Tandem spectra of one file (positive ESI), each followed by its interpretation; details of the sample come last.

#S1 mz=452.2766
98.984 ... 53 (H4O4P+) | 109.100 ... 62 (C8H13+) | 111.116 ... 49 (C8H15+) | 121.100 ... 42 (C9H13+) | 122.102 ... 40 | 149.131 ... 59 (C11H17+) | 153.126 ... 40 (C10H17O+) | 167.139 ... 40 | 173.038 ... 40 | 219.207 ... 39 | 237.220 ... 86 (C16H29O+) | 280.263 ... 174 (C18H34NO+) | 281.262 ... 103 | 286.879 ... 41 | 311.200 ... 40 | 311.258 ... 999 (C19H35O3+) | 312.260 ... 303 | 333.411 ... 39
Result: Fragments are those of a lysophosphatidylethanolamine. Mass fits LPE 16:1, C21H42NO7P, as [M+H]+. RT = 487 s

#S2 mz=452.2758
97.064 ... 80 (C6H9O+) | 122.104 ... 48 | 125.100 ... 84 | 149.134 ... 50 | 150.132 ... 68 | 155.008 ... 89 | 155.144 ... 53 | 173.016 ... 65 | 174.992 ... 51 | 216.061 ... 47 (C5H15NO6P+) | 219.206 ... 87 | 237.224 ... 58 | 280.263 ... 185 (C18H34NO+) | 281.269 ... 131 | 311.082 ... 51 | 311.257 ... 999 (C19H35O3+) | 312.260 ... 202 | 323.240 ... 61
Result: LPE 16:1, C21H42NO7P, [M+H]+; lysophosphatidylethanolamine by its class-specific fragments. RT = 489 s

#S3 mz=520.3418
104.107 ... 233 (C5H14NO+) | 125.000 ... 82 (C2H6O4P+) | 184.074 ... 999 | 185.076 ... 62 | 258.109 ... 30 | 337.272 ... 36 | 502.328 ... 46 (C26H49NO6P+) | 520.340 ... 179 (C26H51NO7P+ precursor)
Result: Composition C26H51NO7P+; not identified further. Likely class: Glycerophospholipids. RT = 508 s

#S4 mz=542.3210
104.106 ... 259 (C5H14NO+) | 146.981 ... 179 (C2H5NaO4P+) | 184.073 ... 190 | 337.273 ... 98 | 338.275 ... 48 | 439.224 ... 37 | 483.247 ... 999 (C23H41NaO7P+) | 484.250 ... 197 | 485.253 ... 59 | 542.322 ... 140 (C26H50NNaO7P+ precursor)
Result: Ion C26H50NNaO7P+, likely [M+Na]+ of C26H50NO7P; structure open. RT = 508 s

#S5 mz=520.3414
104.107 ... 190 (C5H14NO+) | 125.000 ... 65 (C2H6O4P+) | 184.074 ... 999 | 185.076 ... 56 | 502.329 ... 34 | 520.339 ... 141 (C26H51NO7P+ precursor)
Result: [M+H]+ of LPC 18:2, C26H50NO7P (rule-based lipid annotation). RT = 509 s

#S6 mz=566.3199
104.106 ... 442 (C5H14NO+) | 105.108 ... 34 | 146.981 ... 130 (C2H5NaO4P+) | 184.073 ... 999 | 185.075 ... 50 | 258.110 ... 35 | 361.271 ... 52 | 383.252 ... 32 | 507.246 ... 659 (C25H41NaO7P+) | 508.250 ... 178 | 509.253 ... 50 | 550.328 ... 37 | 566.318 ... 126 (C28H50NNaO7P+ precursor)
Result: Composition C28H50NNaO7P+; not identified further. RT = 512 s

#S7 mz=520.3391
104.107 ... 200 (C5H14NO+) | 124.999 ... 57 (C2H6O4P+) | 146.981 ... 107 | 184.073 ... 999 (C5H15NO4P+) | 185.076 ... 70 | 313.271 ... 92 (C19H37O3+) | 459.247 ... 64 | 502.328 ... 33 | 520.337 ... 163 (C26H51NO7P+ precursor)
Result: Ion C26H51NO7P+, likely [M+H]+ of C26H50NO7P; structure open. Likely class: Glycerophospholipids. RT = 513 s

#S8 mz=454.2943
155.010 ... 51 (C3H8O5P+) | 239.236 ... 31 | 282.278 ... 133 (C18H36NO+) | 283.281 ... 37 | 313.274 ... 999 (C19H37O3+) | 314.277 ... 172
Result: Fragments are those of a lysophosphatidylethanolamine. Mass fits LPE 16:0, C21H44NO7P, as [M+H]+. RT = 517 s

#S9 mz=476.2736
120.965 ... 130 | 154.942 ... 51 | 164.007 ... 59 (C2H8NNaO4P+) | 176.992 ... 48 (C3H7NaO5P+) | 195.002 ... 161 (C3H9NaO6P+) | 257.242 ... 44 | 290.934 ... 77 | 308.942 ... 77 | 313.273 ... 455 (C19H37O3+) | 314.278 ... 128 | 337.272 ... 198 | 338.277 ... 44 | 353.266 ... 99 (C19H38NaO4+) | 415.221 ... 191 (C19H37NaO6P+) | 433.231 ... 999 (C19H39NaO7P+) | 434.235 ... 238 | 449.199 ... 60 | 476.272 ... 116 (C21H44NNaO7P+ precursor)
Result: Tentative: LPE 16:0 (C21H44NO7P, [M+Na]+). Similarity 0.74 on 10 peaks. RT = 518 s

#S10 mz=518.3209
104.107 ... 401 (C5H14NO+) | 124.999 ... 46 | 146.982 ... 249 (C2H5NaO4P+) | 184.073 ... 519 | 185.075 ... 44 | 313.273 ... 176 (C19H37O3+) | 314.277 ... 56 | 459.247 ... 999 (C21H41NaO7P+) | 460.250 ... 218 | 461.252 ... 44 | 518.320 ... 137 (C24H50NNaO7P+ precursor)
Result: Composition C24H50NNaO7P+; not identified further. RT = 519 s

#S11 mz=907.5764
104.105 ... 42 (C5H14NO+) | 129.101 ... 45 | 216.062 ... 102 (C5H15NO6P+) | 282.282 ... 45 | 313.272 ... 999 (C19H37O3+) | 314.275 ... 158 | 315.282 ... 37 | 393.243 ... 82 | 436.281 ... 242 | 437.281 ... 82 | 454.291 ... 854 | 455.297 ... 183 | 456.296 ... 55 | 459.242 ... 32 | 496.338 ... 32 | 497.335 ... 32 | 518.319 ... 34
Result: Composition C42H89N2O14P2+; not identified further. RT = 519 s

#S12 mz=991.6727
104.107 ... 144 (C5H14NO+) | 184.074 ... 241 | 478.328 ... 47 | 496.341 ... 999 | 497.343 ... 271 | 498.345 ... 37 | 991.671 ... 128 (C48H101N2O14P2+ precursor)
Result: Composition C48H101N2O14P2+; not identified further. RT = 520 s

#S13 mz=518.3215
104.107 ... 319 (C5H14NO+) | 146.981 ... 198 (C2H5NaO4P+) | 184.073 ... 218 | 313.273 ... 195 (C19H37O3+) | 314.277 ... 43 | 459.248 ... 999 (C21H41NaO7P+) | 460.250 ... 203 | 518.321 ... 132 (C24H50NNaO7P+ precursor)
Result: [M+Na]+ of LPC 16:0, C24H50NO7P. RT = 520 s

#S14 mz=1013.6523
104.107 ... 316 (C5H14NO+) | 184.073 ... 59 | 459.248 ... 355 | 460.250 ... 114 | 496.339 ... 152 | 518.321 ... 999 | 519.325 ... 290 | 520.333 ... 94 | 1013.654 ... 169 (C48H100N2NaO14P2+ precursor)
Result: Composition C48H100N2NaO14P2+; not identified further. Likely class: Glycerophospholipids. RT = 522 s

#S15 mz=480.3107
135.116 ... 40 (C10H15+) | 155.009 ... 49 (C3H8O5P+) | 265.251 ... 43 (C18H33O+) | 308.294 ... 172 (C20H38NO+) | 309.298 ... 40 | 339.290 ... 999 (C21H39O3+) | 340.292 ... 206
Result: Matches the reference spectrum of LPE 18:1: C23H46NO7P, ion [M+H]+. RT = 531 s

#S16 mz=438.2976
155.009 ... 63 (C3H8O5P+) | 266.284 ... 999 (C18H36N+) | 267.287 ... 171 | 284.294 ... 253 (C18H38NO+) | 285.296 ... 40 | 364.260 ... 52 (C18H39NO4P+) | 420.286 ... 56 (C21H43NO5P+) | 438.296 ... 85 (C21H45NO6P+ precursor)
Result: LPE O-16:1, C21H44NO6P, [M+H]+ (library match). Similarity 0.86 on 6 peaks. RT = 531 s

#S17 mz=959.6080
155.010 ... 34 | 216.062 ... 59 (C5H15NO6P+) | 308.293 ... 50 (C20H38NO+) | 339.289 ... 887 | 340.292 ... 178 | 419.254 ... 72 | 462.297 ... 221 | 463.299 ... 60 | 480.308 ... 999 | 481.311 ... 277 | 482.313 ... 39
Result: Composition C46H93N2O14P2+; not identified further. Likely class: Glycerophospholipids. RT = 532 s

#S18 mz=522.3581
104.107 ... 291 (C5H14NO+) | 125.000 ... 96 (C2H6O4P+) | 184.075 ... 999 (C12H10NO+) | 185.076 ... 82 | 258.110 ... 36 | 339.289 ... 55 (C21H39O3+) | 504.344 ... 52 (C26H51NO6P+) | 522.356 ... 223 (C26H53NO7P+ precursor)
Result: LPC 18:1, C26H52NO7P, [M+H]+ (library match). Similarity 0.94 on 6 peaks. RT = 534 s

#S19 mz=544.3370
104.107 ... 254 (C5H14NO+) | 146.982 ... 184 (C2H5NaO4P+) | 184.073 ... 68 | 339.288 ... 180 | 340.291 ... 48 | 485.263 ... 999 (C23H43NaO7P+) | 486.266 ... 243 | 487.267 ... 35 | 544.336 ... 107 (C26H52NNaO7P+ precursor)
Result: Ion C26H52NNaO7P+, likely [M+Na]+ of C26H52NO7P; structure open. Likely class: Glycerophospholipids. RT = 535 s

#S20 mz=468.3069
98.984 ... 59 (H4O4P+) | 109.099 ... 40 | 149.024 ... 40 (C8H5O3+) | 155.007 ... 39 | 155.037 ... 48 | 173.020 ... 90 (C3H10O6P+) | 181.060 ... 39 | 216.037 ... 44 | 216.062 ... 60 (C5H15NO6P+) | 253.252 ... 75 (C17H33O+) | 296.294 ... 197 (C19H38NO+) | 309.334 ... 50 | 311.186 ... 48 | 327.288 ... 999 (C20H39O3+) | 328.195 ... 53 | 328.291 ... 292 | 329.289 ... 99 | 386.294 ... 59
Result: lysophosphatidylethanolamine; LPE 17:0; C22H46NO7P; [M+H]+. RT = 541 s

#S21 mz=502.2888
120.936 ... 80 | 120.967 ... 111 (C2H2O4P+) | 146.000 ... 127 (C4H5NO3P+) | 168.041 ... 82 | 184.072 ... 116 | 189.244 ... 71 | 195.001 ... 143 (C3H9NaO6P+) | 245.219 ... 83 | 334.803 ... 77 | 339.288 ... 491 | 340.281 ... 168 | 365.301 ... 145 (C21H42NaO3+) | 365.402 ... 82 | 379.291 ... 118 | 459.248 ... 999 (C21H41NaO7P+) | 460.257 ... 117 | 475.203 ... 108 | 502.291 ... 204 (C23H46NNaO7P+ precursor)
Result: Composition C23H46NNaO7P+; not identified further. RT = 541 s

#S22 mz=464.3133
98.983 ... 33 | 155.010 ... 93 (C3H8O5P+) | 292.299 ... 999 (C20H38N+) | 293.302 ... 205 | 310.309 ... 320 (C20H40NO+) | 311.312 ... 86 | 390.276 ... 88 (C20H41NO4P+) | 446.302 ... 83 (C23H45NO5P+) | 464.312 ... 115 (C23H47NO6P+ precursor)
Result: LPE O-18:2, C23H46NO6P, [M+H]+ (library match). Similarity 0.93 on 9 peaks. RT = 544 s

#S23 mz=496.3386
104.107 ... 243 (C5H14NO+) | 105.110 ... 63 | 124.999 ... 135 (C2H6O4P+) | 181.025 ... 32 | 184.072 ... 999 (C5H15NO4P+) | 185.075 ... 75 | 258.109 ... 48 (C8H21NO6P+) | 313.272 ... 89 (C19H37O3+) | 314.275 ... 32 | 419.252 ... 36 | 478.327 ... 40 (C24H49NO6P+) | 496.336 ... 152 (C24H51NO7P+ precursor)
Result: Fragments are those of a lysophosphatidylcholine. Mass fits LPC 16:0, C24H50NO7P, as [M+H]+. RT = 544 s

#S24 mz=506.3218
70.917 ... 84 | 104.107 ... 387 (C5H14NO+) | 121.102 ... 60 (C9H13+) | 125.000 ... 169 (C2H6O4P+) | 155.009 ... 66 (C3H8O5P+) | 181.025 ... 53 (C5H10O5P+) | 184.072 ... 999 (C5H15NO4P+) | 195.003 ... 59 (C5H8O6P+) | 313.272 ... 64 (C19H37O3+) | 327.283 ... 108 | 334.305 ... 114 | 335.317 ... 70 | 337.270 ... 56 (C21H37O3+) | 365.303 ... 401 (C23H41O3+) | 366.305 ... 127 | 447.224 ... 76 | 448.231 ... 55 | 503.349 ... 98
Result: Composition C25H49NO7P+; not identified further. RT = 546 s

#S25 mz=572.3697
104.107 ... 192 (C5H14NO+) | 105.106 ... 37 | 109.098 ... 40 | 113.070 ... 35 | 163.012 ... 41 | 163.113 ... 44 (C11H15O+) | 184.072 ... 999 (C5H15NO4P+) | 185.079 ... 45 (C9H13O4+) | 192.952 ... 44 (C4H2O7P+) | 307.159 ... 37 | 339.288 ... 48 (C21H39O3+) | 353.078 ... 39 | 389.308 ... 50 | 475.205 ... 37 | 511.268 ... 81 | 554.353 ... 148 | 555.366 ... 35 | 572.370 ... 221 (C30H55NO7P+ precursor)
Result: Fragments are those of a lysophosphatidylcholine. Mass fits LPC 22:4, C30H54NO7P, as [M+H]+. RT = 546 s

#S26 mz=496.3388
104.108 ... 143 (C5H14NO+) | 110.094 ... 73 | 124.998 ... 84 (C2H6O4P+) | 155.009 ... 79 (C3H8O5P+) | 156.963 ... 123 | 184.073 ... 999 (C5H15NO4P+) | 185.080 ... 252 (C9H13O4+) | 199.135 ... 94 | 212.105 ... 76 | 229.216 ... 75 (C14H29O2+) | 279.191 ... 88 | 313.280 ... 89 | 337.207 ... 73 | 353.303 ... 101 (C22H41O3+) | 478.327 ... 175 (C24H49NO6P+) | 493.230 ... 131 | 494.350 ... 113 | 496.339 ... 196 (C24H51NO7P+ precursor)
Result: [M+H]+ of LPC 16:0, C24H50NO7P (rule-based lipid annotation). RT = 556 s

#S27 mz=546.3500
103.055 ... 81 (C8H7+) | 104.106 ... 108 (C5H14NO+) | 124.998 ... 97 | 146.981 ... 858 (C2H5NaO4P+) | 184.073 ... 999 | 185.075 ... 115 | 207.997 ... 98 (C3H8NNaO6P+) | 241.103 ... 102 | 286.273 ... 79 (C17H36NO2+) | 341.305 ... 711 (C21H41O3+) | 342.310 ... 155 | 366.299 ... 88 | 461.262 ... 106 (C21H43NaO7P+) | 485.263 ... 290 | 486.270 ... 81 | 487.276 ... 436 (C23H45NaO7P+) | 488.282 ... 196 | 546.348 ... 270 (C26H54NNaO7P+ precursor)
Result: Composition C26H54NNaO7P+; not identified further. Likely class: Glycerophospholipids. RT = 557 s

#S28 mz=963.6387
155.010 ... 33 | 216.063 ... 56 | 310.309 ... 82 (C20H40NO+) | 341.304 ... 868 | 342.307 ... 215 | 421.271 ... 90 | 464.312 ... 251 | 465.316 ... 69 | 482.323 ... 999 | 483.326 ... 262 | 484.329 ... 42
Result: Composition C46H97N2O14P2+; not identified further. Likely class: Glycerophospholipids. RT = 561 s

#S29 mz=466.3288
155.009 ... 78 (C3H8O5P+) | 294.315 ... 999 (C20H40N+) | 295.318 ... 300 | 296.323 ... 32 | 312.325 ... 283 (C20H42NO+) | 313.328 ... 85 | 392.290 ... 70 (C20H43NO4P+) | 448.318 ... 70 (C23H47NO5P+) | 464.303 ... 38 | 466.326 ... 122 (C23H49NO6P+ precursor)
Result: Composition C23H49NO6P+; not identified further. RT = 574 s

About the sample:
Species: Homo sapiens
Acquired on: maXis
Study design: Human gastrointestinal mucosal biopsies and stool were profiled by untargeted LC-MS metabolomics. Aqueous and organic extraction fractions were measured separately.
Method: aqueous extract, maXis
Material: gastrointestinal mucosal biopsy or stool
Title: Human dataset
